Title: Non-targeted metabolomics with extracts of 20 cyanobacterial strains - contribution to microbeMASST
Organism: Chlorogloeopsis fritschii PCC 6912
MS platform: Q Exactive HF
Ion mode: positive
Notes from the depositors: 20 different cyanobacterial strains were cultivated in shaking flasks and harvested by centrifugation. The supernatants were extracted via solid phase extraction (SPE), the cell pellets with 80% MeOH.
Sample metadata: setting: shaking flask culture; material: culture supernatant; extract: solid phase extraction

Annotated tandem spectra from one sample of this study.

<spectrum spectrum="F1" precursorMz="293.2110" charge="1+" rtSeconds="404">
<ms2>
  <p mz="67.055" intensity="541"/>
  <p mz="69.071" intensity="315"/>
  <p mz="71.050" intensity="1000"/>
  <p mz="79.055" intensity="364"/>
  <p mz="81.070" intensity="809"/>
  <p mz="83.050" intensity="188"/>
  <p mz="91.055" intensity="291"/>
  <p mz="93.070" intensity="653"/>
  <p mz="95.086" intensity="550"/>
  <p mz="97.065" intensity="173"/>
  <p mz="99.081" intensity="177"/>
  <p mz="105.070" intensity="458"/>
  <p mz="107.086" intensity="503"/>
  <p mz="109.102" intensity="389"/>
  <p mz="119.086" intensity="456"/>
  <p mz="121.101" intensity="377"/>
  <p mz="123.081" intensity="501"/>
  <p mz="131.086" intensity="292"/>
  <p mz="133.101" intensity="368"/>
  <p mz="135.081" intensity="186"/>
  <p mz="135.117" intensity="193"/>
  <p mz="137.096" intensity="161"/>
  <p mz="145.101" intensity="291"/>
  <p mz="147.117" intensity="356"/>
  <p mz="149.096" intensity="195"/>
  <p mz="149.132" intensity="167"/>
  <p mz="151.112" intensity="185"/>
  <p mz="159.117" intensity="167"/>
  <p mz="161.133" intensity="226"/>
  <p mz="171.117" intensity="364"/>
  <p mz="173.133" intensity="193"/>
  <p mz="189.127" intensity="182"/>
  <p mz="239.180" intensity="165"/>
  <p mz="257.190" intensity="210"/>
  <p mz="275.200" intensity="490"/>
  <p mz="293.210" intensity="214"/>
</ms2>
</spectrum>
The ion is C18H29O3+. Likely class: Fatty Acyls.
Peak assignments: 293.210 C18H29O3+ precursor | 257.190 C18H25O+ | 239.180 C18H23+ | 189.127 C13H17O+ | 173.133 C13H17+ | 161.133 C12H17+ | 159.117 C12H15+ | 151.112 C10H15O+ | 149.132 C11H17+ | 149.096 C10H13O+ | 147.117 C11H15+ | 145.101 C11H13+ | 137.096 C9H13O+ | 135.117 C10H15+ | 135.081 C9H11O+ | 133.101 C10H13+ | 131.086 C10H11+ | 123.081 C8H11O+ | 121.101 C9H13+ | 119.086 C9H11+ | 109.102 C8H13+ | 107.086 C8H11+ | 105.070 C8H9+ | 99.081 C6H11O+ | 97.065 C6H9O+ | 95.086 C7H11+ | 93.070 C7H9+ | 91.055 C7H7+ | 83.050 C5H7O+ | 81.070 C6H9+ | 79.055 C6H7+ | 71.050 C4H7O+ | 69.071 C5H9+ | 67.055 C5H7+

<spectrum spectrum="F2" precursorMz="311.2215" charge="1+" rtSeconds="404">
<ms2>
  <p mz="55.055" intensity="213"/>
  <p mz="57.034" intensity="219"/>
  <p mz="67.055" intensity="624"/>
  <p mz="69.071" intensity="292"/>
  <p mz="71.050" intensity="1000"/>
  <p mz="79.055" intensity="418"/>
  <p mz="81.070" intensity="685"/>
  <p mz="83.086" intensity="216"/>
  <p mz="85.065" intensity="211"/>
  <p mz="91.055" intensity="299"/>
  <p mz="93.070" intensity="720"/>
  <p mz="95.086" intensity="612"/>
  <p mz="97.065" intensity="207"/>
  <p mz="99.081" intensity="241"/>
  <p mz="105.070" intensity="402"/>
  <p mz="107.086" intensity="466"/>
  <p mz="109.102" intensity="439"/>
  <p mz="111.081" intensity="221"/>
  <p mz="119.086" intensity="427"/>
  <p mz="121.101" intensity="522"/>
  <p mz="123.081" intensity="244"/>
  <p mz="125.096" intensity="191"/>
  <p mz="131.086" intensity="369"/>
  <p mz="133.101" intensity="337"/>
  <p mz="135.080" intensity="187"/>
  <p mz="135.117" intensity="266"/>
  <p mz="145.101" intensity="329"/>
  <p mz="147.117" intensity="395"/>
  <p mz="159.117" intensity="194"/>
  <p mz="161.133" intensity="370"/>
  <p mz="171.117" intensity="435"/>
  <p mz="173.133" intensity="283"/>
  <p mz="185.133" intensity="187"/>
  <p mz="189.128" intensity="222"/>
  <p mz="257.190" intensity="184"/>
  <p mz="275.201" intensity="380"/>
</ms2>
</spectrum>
The ion is C18H31O4+. Likely class: Fatty Acyls.
Peak assignments: 275.201 C18H27O2+ | 257.190 C18H25O+ | 171.117 C13H15+ | 161.133 C12H17+ | 159.117 C12H15+ | 147.117 C11H15+ | 145.101 C11H13+ | 135.117 C10H15+ | 135.080 C9H11O+ | 133.101 C10H13+ | 131.086 C10H11+ | 125.096 C8H13O+ | 123.081 C8H11O+ | 121.101 C9H13+ | 119.086 C9H11+ | 111.081 C7H11O+ | 109.102 C8H13+ | 107.086 C8H11+ | 105.070 C8H9+ | 99.081 C6H11O+ | 97.065 C6H9O+ | 95.086 C7H11+ | 93.070 C7H9+ | 91.055 C7H7+ | 85.065 C5H9O+ | 83.086 C6H11+ | 81.070 C6H9+ | 79.055 C6H7+ | 71.050 C4H7O+ | 69.071 C5H9+ | 67.055 C5H7+ | 57.034 C3H5O+ | 55.055 C4H7+

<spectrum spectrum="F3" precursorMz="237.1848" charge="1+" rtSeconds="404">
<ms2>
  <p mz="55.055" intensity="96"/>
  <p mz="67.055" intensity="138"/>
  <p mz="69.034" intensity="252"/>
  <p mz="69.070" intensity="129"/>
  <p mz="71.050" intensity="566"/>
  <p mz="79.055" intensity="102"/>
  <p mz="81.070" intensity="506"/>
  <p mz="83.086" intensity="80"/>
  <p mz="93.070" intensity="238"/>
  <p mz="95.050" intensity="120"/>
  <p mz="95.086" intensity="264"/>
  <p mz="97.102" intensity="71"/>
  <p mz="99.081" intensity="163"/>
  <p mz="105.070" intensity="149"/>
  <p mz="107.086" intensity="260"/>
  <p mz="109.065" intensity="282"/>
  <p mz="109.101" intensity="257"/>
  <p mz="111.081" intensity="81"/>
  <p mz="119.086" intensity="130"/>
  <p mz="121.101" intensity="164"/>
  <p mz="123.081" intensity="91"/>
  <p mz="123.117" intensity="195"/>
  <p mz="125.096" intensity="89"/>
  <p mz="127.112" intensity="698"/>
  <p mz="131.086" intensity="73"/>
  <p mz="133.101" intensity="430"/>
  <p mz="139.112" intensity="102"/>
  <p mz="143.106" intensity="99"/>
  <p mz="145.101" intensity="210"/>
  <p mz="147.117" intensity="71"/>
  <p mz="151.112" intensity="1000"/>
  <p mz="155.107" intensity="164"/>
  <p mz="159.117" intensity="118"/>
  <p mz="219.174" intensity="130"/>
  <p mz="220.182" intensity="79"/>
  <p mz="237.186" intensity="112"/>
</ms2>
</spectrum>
The ion is C15H25O2+.
Peak assignments: 237.186 C15H25O2+ precursor | 219.174 C15H23O+ | 159.117 C12H15+ | 155.107 C9H15O2+ | 151.112 C10H15O+ | 147.117 C11H15+ | 143.106 C8H15O2+ | 139.112 C9H15O+ | 133.101 C10H13+ | 127.112 C8H15O+ | 125.096 C8H13O+ | 123.117 C9H15+ | 123.081 C8H11O+ | 121.101 C9H13+ | 119.086 C9H11+ | 111.081 C7H11O+ | 109.101 C8H13+ | 109.065 C7H9O+ | 107.086 C8H11+ | 105.070 C8H9+ | 99.081 C6H11O+ | 97.102 C7H13+ | 95.086 C7H11+ | 95.050 C6H7O+ | 93.070 C7H9+ | 83.086 C6H11+ | 81.070 C6H9+ | 79.055 C6H7+ | 71.050 C4H7O+ | 69.070 C5H9+ | 69.034 C4H5O+ | 67.055 C5H7+ | 55.055 C4H7+

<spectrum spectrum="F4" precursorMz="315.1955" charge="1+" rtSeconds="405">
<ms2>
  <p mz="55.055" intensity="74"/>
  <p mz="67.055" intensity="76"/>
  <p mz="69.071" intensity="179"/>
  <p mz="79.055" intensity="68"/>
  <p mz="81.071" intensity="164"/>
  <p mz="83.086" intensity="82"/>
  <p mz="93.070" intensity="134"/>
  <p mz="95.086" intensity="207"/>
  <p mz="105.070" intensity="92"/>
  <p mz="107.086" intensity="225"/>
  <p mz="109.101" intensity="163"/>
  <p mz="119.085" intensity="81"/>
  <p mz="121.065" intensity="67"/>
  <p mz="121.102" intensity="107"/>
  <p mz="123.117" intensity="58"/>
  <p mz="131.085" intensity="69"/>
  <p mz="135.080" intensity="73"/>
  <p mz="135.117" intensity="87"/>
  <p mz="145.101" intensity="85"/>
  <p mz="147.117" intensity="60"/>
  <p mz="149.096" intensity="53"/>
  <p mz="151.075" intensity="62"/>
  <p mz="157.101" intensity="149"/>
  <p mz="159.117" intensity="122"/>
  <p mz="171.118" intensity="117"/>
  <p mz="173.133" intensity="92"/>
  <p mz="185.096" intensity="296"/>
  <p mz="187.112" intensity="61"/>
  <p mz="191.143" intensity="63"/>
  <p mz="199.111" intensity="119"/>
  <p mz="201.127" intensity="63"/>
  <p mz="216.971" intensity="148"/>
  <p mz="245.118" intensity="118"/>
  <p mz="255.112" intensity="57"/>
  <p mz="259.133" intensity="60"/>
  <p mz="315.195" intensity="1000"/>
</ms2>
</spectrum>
The ion is C20H27O3+.
Peak assignments: 315.195 C20H27O3+ precursor | 259.133 C16H19O3+ | 245.118 C15H17O3+ | 201.127 C14H17O+ | 191.143 C13H19O+ | 187.112 C13H15O+ | 185.096 C13H13O+ | 173.133 C13H17+ | 171.118 C13H15+ | 159.117 C12H15+ | 157.101 C12H13+ | 151.075 C9H11O2+ | 149.096 C10H13O+ | 147.117 C11H15+ | 145.101 C11H13+ | 135.117 C10H15+ | 135.080 C9H11O+ | 131.085 C10H11+ | 123.117 C9H15+ | 121.102 C9H13+ | 121.065 C8H9O+ | 119.085 C9H11+ | 109.101 C8H13+ | 107.086 C8H11+ | 105.070 C8H9+ | 95.086 C7H11+ | 93.070 C7H9+ | 83.086 C6H11+ | 81.071 C6H9+ | 79.055 C6H7+ | 69.071 C5H9+ | 67.055 C5H7+ | 55.055 C4H7+

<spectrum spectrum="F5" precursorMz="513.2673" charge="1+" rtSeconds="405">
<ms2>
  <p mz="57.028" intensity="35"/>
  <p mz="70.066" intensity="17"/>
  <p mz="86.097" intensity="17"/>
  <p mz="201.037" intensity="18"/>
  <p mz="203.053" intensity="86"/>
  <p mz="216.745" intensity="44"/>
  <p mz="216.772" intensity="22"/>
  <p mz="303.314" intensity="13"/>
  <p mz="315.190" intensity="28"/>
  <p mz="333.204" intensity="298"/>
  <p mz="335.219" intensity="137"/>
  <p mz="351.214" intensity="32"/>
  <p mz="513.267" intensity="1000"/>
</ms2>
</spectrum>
Likely formula C24H42O10 ([M+Na]+, ion C24H42NaO10+).
Peak assignments: 513.267 C24H42NaO10+ precursor | 333.204 C18H30NaO4+ | 203.053 C6H12NaO6+ | 201.037 C6H10NaO6+

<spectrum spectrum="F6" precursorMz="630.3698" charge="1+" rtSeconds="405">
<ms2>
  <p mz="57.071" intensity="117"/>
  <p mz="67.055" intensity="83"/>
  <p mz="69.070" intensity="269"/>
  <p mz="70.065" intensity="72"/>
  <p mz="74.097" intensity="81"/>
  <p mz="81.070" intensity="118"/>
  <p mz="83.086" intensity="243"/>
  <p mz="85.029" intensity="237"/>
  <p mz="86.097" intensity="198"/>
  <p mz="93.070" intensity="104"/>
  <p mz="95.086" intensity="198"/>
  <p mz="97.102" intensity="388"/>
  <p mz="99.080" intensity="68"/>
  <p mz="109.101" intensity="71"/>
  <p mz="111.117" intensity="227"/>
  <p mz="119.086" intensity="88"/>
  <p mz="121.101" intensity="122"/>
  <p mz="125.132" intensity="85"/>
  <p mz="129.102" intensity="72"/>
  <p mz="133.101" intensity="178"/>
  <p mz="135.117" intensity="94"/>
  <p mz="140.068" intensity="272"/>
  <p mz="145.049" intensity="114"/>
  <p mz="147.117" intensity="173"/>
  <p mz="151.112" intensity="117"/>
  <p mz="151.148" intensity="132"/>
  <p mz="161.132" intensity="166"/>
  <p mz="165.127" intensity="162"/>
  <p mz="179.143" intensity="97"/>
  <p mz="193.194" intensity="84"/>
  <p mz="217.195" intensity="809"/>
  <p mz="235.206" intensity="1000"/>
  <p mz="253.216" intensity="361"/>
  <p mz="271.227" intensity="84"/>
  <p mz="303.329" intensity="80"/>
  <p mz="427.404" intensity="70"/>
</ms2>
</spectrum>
Likely formula C28H52O14 ([M+NH4]+, ion C28H56NO14+).
Peak assignments: 271.227 C16H31O3+ | 253.216 C16H29O2+ | 235.206 C16H27O+ | 217.195 C16H25+ | 179.143 C12H19O+ | 165.127 C11H17O+ | 151.148 C11H19+ | 151.112 C10H15O+ | 147.117 C11H15+ | 145.049 C6H9O4+ | 135.117 C10H15+ | 133.101 C10H13+ | 125.132 C9H17+ | 121.101 C9H13+ | 119.086 C9H11+ | 111.117 C8H15+ | 109.101 C8H13+ | 99.080 C6H11O+ | 97.102 C7H13+ | 95.086 C7H11+ | 93.070 C7H9+ | 85.029 C4H5O2+ | 83.086 C6H11+ | 81.070 C6H9+ | 69.070 C5H9+ | 67.055 C5H7+ | 57.071 C4H9+

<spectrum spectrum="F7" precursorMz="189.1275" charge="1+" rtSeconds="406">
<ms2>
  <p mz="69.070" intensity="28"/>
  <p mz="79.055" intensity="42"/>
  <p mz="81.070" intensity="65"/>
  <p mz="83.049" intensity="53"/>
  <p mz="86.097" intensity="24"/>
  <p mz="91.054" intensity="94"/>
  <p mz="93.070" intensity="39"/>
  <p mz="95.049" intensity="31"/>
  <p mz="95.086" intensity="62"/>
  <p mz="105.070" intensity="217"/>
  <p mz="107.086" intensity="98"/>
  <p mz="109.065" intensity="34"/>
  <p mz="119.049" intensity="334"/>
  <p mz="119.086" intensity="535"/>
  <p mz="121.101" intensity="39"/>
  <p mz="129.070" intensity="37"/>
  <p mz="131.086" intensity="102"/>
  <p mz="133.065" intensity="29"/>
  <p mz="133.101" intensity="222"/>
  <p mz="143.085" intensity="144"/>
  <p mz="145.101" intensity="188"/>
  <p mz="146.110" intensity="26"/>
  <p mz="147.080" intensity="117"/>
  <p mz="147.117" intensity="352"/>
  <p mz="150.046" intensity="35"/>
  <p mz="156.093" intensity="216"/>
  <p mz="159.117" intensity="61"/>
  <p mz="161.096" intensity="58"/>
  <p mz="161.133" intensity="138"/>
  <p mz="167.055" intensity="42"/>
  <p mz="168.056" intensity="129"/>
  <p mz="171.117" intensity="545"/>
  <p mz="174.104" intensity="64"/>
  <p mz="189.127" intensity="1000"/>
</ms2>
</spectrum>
The ion is C13H17O+. Possibly an in-source product of F1.
Peak assignments: 189.127 C13H17O+ precursor | 174.104 C12H14O+• | 171.117 C13H15+ | 161.133 C12H17+ | 161.096 C11H13O+ | 159.117 C12H15+ | 156.093 C12H12+• | 147.117 C11H15+ | 147.080 C10H11O+ | 145.101 C11H13+ | 143.085 C11H11+ | 133.101 C10H13+ | 133.065 C9H9O+ | 131.086 C10H11+ | 129.070 C10H9+ | 121.101 C9H13+ | 119.086 C9H11+ | 119.049 C8H7O+ | 109.065 C7H9O+ | 107.086 C8H11+ | 105.070 C8H9+ | 95.086 C7H11+ | 95.049 C6H7O+ | 93.070 C7H9+ | 91.054 C7H7+ | 83.049 C5H7O+ | 81.070 C6H9+ | 79.055 C6H7+ | 69.070 C5H9+

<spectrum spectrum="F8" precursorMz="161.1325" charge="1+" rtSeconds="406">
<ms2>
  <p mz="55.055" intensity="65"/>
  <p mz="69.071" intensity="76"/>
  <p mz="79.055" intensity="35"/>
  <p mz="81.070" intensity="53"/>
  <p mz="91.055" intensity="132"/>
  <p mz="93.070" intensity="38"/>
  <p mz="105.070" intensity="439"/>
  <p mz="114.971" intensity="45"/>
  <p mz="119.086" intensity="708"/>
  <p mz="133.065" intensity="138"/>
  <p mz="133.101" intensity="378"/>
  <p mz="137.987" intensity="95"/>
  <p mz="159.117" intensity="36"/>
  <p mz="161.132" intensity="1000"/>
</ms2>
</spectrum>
The ion is C12H17+.
Peak assignments: 161.132 C12H17+ precursor | 133.101 C10H13+ | 119.086 C9H11+ | 105.070 C8H9+ | 93.070 C7H9+ | 91.055 C7H7+ | 81.070 C6H9+ | 79.055 C6H7+ | 69.071 C5H9+ | 55.055 C4H7+
Chance of each structure for C12H18O [M+H-H2O]+: 1-ethenyl-2-methyl-5-prop-1-en-2-ylcyclohex-2-en-1-ol, C=CC1(O)CC(C(=C)C)CC=C1C, p=0.03 | CC1(C)C2CC=C(C3(O)CC3)C1C2, p=0.03 | 3-(6,6-dimethyl-2-bicyclo[3.1.1]hept-2-enyl)prop-2-en-1-ol, CC1(C)C2CC=C(C=CCO)C1C2, p=0.03 | 4,7-dimethyl-2,3,4,4a,5,6-hexahydronaphthalen-2-ol, CC1=CC2=CC(O)CC(C)C2CC1, p=0.03 | not listed, p=0.88

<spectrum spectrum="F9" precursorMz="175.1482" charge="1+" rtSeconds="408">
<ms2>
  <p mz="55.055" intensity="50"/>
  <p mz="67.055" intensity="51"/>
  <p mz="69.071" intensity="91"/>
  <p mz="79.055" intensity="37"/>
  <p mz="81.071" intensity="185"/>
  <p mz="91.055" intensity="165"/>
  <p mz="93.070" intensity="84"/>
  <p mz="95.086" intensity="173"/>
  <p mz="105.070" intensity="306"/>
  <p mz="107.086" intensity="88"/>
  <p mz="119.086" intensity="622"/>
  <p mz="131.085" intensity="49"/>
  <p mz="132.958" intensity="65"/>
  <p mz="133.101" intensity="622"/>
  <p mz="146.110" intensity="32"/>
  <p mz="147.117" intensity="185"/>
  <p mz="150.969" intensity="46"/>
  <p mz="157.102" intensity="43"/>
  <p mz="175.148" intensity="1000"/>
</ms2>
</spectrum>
The ion is C13H19+.
Peak assignments: 175.148 C13H19+ precursor | 147.117 C11H15+ | 133.101 C10H13+ | 131.085 C10H11+ | 119.086 C9H11+ | 107.086 C8H11+ | 105.070 C8H9+ | 95.086 C7H11+ | 93.070 C7H9+ | 91.055 C7H7+ | 81.071 C6H9+ | 79.055 C6H7+ | 69.071 C5H9+ | 67.055 C5H7+ | 55.055 C4H7+
Chance of each structure for C13H20O [M+H-H2O]+: 2,5,5-trimethyl-1,3,6,7-tetrahydronaphthalen-2-ol, CC1(O)CC=C2C(=CCCC2(C)C)C1, p=0.12 | CC1=CC2=CC(O)CC(C)(C)C2CC1 (in silico), p=0.03 | not listed, p=0.85

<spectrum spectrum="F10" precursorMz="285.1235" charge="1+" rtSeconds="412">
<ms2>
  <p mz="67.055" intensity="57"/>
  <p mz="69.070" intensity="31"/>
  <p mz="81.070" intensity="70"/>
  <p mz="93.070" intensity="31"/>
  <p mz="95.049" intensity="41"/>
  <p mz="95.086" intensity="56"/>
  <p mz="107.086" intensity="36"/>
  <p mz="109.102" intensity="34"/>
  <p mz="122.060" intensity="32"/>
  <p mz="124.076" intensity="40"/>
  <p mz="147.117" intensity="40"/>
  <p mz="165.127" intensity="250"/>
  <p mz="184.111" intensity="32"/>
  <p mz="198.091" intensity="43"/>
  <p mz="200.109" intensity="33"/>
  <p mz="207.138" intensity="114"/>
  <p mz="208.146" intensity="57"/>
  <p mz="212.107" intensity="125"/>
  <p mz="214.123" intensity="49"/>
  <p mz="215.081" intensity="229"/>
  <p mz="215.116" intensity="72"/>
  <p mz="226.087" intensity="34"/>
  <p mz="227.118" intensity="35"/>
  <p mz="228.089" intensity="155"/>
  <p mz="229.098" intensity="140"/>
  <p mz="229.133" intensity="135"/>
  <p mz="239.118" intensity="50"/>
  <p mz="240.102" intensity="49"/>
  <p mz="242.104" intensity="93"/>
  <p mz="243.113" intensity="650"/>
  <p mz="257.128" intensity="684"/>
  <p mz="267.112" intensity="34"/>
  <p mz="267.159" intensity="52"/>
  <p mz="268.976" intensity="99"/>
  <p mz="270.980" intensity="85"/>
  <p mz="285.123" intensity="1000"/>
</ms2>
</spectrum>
The ion is C16H17N2O3+.
Peak assignments: 285.123 C16H17N2O3+ precursor | 257.128 C15H17N2O2+ | 243.113 C14H15N2O2+ | 240.102 C15H14NO2+ | 239.118 C15H15N2O+ | 229.133 C14H17N2O+ | 229.098 C13H13N2O2+ | 227.118 C14H15N2O+ | 226.087 C14H12NO2+ | 215.081 C12H11N2O2+ | 214.123 C14H16NO+ | 212.107 C14H14NO+ | 198.091 C13H12NO+ | 124.076 C7H10NO+ | 122.060 C7H8NO+ | 109.102 C8H13+ | 107.086 C8H11+ | 95.086 C7H11+ | 95.049 C6H7O+ | 93.070 C7H9+ | 81.070 C6H9+ | 69.070 C5H9+ | 67.055 C5H7+
Chance of each structure for C16H16N2O3 [M+H]+: CCCc1cc(=O)[nH]c2c1C(=O)C1=C(NC=CC1C)C2=O, p=0.06 | CCC1=C(C)C(=O)n2c1cc1c(C)c(C=O)c(C)n1c2=O, p=0.04 | not listed, p=0.90

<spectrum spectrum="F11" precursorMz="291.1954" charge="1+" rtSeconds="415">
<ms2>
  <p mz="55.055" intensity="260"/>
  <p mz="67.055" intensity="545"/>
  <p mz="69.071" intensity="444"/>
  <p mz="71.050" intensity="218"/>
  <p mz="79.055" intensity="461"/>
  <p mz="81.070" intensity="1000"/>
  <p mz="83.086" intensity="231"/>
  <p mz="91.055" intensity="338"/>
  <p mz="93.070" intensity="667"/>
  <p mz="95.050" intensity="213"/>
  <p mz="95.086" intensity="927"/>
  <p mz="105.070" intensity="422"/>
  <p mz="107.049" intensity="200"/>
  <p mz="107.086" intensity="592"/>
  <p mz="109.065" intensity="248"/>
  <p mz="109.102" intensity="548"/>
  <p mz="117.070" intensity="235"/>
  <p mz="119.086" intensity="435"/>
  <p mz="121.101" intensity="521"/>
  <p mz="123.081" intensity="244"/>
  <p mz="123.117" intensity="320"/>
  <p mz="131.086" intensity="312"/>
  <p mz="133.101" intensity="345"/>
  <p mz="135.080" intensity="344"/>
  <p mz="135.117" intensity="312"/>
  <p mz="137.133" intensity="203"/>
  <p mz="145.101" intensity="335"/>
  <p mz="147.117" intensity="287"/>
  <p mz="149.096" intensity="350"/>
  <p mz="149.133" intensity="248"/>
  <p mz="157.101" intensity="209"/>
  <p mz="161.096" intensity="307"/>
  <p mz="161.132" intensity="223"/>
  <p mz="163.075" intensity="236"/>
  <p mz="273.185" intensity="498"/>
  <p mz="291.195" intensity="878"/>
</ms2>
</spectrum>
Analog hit: FA 18:3;O2 | [M+H-H2O]+ | delta -2.0157 | -H2. That gives C18H27O3+. The formula is firmer than the structure.
Peak assignments: 291.195 C18H27O3+ precursor | 273.185 C18H25O2+ | 161.096 C11H13O+ | 157.101 C12H13+ | 149.096 C10H13O+ | 147.117 C11H15+ | 145.101 C11H13+ | 135.117 C10H15+ | 135.080 C9H11O+ | 133.101 C10H13+ | 131.086 C10H11+ | 123.117 C9H15+ | 123.081 C8H11O+ | 121.101 C9H13+ | 119.086 C9H11+ | 117.070 C9H9+ | 109.102 C8H13+ | 109.065 C7H9O+ | 107.086 C8H11+ | 107.049 C7H7O+ | 105.070 C8H9+ | 95.086 C7H11+ | 95.050 C6H7O+ | 93.070 C7H9+ | 91.055 C7H7+ | 83.086 C6H11+ | 81.070 C6H9+ | 79.055 C6H7+ | 71.050 C4H7O+ | 69.071 C5H9+ | 67.055 C5H7+ | 55.055 C4H7+

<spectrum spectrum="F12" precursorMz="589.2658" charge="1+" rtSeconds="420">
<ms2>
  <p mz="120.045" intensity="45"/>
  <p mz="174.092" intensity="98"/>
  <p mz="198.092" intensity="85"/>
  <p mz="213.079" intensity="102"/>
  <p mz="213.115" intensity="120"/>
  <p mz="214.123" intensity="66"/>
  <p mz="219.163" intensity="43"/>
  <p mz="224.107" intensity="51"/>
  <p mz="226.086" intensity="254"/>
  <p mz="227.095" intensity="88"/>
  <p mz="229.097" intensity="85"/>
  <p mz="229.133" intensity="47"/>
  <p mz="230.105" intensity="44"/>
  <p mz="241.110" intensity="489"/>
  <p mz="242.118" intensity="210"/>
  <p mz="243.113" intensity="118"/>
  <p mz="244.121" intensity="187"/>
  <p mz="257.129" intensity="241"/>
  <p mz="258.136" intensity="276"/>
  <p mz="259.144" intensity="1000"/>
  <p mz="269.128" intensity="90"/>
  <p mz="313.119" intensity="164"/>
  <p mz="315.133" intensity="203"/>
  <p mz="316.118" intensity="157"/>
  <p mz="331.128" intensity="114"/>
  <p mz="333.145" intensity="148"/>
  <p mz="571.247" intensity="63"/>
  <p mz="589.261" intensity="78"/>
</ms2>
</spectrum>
No confident match or formula.
